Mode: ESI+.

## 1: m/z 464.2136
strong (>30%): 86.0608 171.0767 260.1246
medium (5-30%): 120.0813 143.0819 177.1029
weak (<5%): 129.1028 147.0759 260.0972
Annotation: C21H30N5O7+; most likely C21H29N5O7 as [M+H]+. No structure assigned. Class: Carboxylic acids and derivatives. Retention 174 s.
Peak formulas, by exact mass: 86.0608 = C4H8NO+ | 120.0813 = C8H10N+ | 129.1028 = C6H13N2O+ | 143.0819 = C6H11N2O2+ | 171.0767 = C7H11N2O3+ | 177.1029 = C10H13N2O+ | 260.1246 = C10H18N3O5+
Ranked candidates for C21H29N5O7 [M+H]+: CC(NC(=O)CNC(=O)C1CC(O)CN1C(=O)C(Cc1ccccc1)NC(=O)CN)C(=O)O (in silico): 0.22 | not listed: 0.78

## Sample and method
Acquired on: Q Exactive
This injection: treatment: chemical mixture added; extract: methanol-water 1:1; time: 0 h; run type: medium control; method: C18 reverse phase, positive ESI, Q Exactive
Data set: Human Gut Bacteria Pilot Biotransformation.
